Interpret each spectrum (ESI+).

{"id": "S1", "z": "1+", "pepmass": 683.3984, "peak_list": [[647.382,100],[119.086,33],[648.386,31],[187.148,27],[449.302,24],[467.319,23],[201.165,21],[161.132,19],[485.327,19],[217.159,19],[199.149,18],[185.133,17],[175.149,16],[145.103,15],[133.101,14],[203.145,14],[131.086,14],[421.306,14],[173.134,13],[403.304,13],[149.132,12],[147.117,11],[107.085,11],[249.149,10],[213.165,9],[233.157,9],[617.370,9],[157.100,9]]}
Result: C36H59O12+; most likely C36H58O12 as [M+H]+. No structure assigned. Eluted at 2.5 min.

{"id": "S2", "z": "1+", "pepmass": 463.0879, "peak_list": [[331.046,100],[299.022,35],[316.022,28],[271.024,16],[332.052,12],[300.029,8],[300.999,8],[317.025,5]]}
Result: C21H19O12+; most likely C21H18O12 as [M+H]+. No structure assigned. Eluted at 2.5 min.
Candidates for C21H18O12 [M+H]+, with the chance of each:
- COc1c(O)cc2c(=O)oc3c(OC)c(OC4OCC(O)C(O)C4O)cc4c(=O)oc1c2c34, p=46%
- COc1cc2c(=O)oc3c(OC)c(OC4OC(CO)C(O)C4O)cc4c(=O)oc(c1O)c2c34, p=6%
- COc1cc2c(=O)oc3c(OC4OC(CO)C(O)C4O)c(OC)cc4c(=O)oc(c1O)c2c34, p=5%
- something else, p=43%

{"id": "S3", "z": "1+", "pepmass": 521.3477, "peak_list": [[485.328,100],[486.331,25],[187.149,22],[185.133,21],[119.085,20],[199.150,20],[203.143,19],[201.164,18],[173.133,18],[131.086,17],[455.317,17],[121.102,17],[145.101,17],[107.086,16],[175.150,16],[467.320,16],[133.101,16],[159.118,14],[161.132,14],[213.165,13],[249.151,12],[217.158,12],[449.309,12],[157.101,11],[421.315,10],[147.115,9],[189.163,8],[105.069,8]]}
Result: C30H49O7+; most likely C30H48O7 as [M+H]+. No structure assigned. Eluted at 2.5 min.

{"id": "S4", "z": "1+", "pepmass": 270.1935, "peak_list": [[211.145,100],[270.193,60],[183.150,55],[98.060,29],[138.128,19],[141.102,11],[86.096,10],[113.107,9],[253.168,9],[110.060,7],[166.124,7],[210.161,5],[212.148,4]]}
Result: C12H24N5O2+; most likely C12H23N5O2 as [M+H]+. No structure assigned. Class: Carboxylic acids and derivatives. Eluted at 1.8 min.
Candidates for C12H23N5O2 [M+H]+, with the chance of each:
- cyclo(L-Leu-Arg), CC(C)CC1NC(=O)C(CCCNC(=N)N)NC1=O, p=44%
- CCC(C)C1NC(=O)C(CCCNC(=N)N)NC1=O (in silico), p=7%
- something else, p=49%

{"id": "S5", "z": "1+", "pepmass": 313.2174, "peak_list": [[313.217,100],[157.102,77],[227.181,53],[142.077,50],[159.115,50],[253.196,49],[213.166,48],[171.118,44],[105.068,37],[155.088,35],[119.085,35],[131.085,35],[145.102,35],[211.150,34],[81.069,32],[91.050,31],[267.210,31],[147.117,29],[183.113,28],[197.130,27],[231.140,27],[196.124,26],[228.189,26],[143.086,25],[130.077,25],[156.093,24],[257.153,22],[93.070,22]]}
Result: The ion is C21H29O2+. Eluted at 3.8 min.
Candidates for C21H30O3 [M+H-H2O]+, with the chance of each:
- Phomopsidin, CC=C(C)C1C(C)=CC2C(O)CCC(C)C2C1C=CC=CC(=O)O, p=15%
- something else, p=85%

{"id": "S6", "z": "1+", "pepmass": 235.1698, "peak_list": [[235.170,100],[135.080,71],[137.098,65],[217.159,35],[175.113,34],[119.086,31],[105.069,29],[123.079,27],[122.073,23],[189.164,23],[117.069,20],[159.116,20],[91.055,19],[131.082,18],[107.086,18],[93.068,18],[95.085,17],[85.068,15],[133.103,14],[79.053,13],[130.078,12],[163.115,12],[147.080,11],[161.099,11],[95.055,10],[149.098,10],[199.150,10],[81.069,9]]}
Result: The ion is C15H23O2+. Eluted at 3.0 min.

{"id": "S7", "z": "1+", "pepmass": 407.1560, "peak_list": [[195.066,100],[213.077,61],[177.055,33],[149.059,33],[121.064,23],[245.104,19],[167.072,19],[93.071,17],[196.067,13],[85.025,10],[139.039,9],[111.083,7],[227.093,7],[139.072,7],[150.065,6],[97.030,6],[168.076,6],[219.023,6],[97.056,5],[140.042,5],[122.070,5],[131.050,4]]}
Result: C17H27O11+; most likely C17H26O11 as [M+H]+. No structure assigned. Eluted at 2.0 min.
Candidates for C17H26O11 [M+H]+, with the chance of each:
- 6beta-hydroxyloganin, COC(=O)C1=COC(OC2OC(CO)C(O)C(O)C2O)C2C(C)C(O)C(O)C12, p=15%
- something else, p=85%

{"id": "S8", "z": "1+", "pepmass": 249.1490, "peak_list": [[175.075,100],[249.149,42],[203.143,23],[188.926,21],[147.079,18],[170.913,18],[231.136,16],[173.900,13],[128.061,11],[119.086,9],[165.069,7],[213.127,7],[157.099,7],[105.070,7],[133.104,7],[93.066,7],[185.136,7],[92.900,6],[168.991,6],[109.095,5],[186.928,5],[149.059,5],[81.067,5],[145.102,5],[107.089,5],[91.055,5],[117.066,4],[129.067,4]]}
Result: The ion is C15H21O3+. Eluted at 3.1 min.

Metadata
MS platform: Maxis II HD Bruker q-TOF
Preparation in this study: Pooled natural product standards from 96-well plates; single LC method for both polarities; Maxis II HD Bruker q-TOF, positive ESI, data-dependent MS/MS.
Run type: standard
Title: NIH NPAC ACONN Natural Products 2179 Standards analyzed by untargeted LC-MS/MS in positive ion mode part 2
Keywords: Standards, Natural Products, NIH, Spectral libraries, Pure compounds
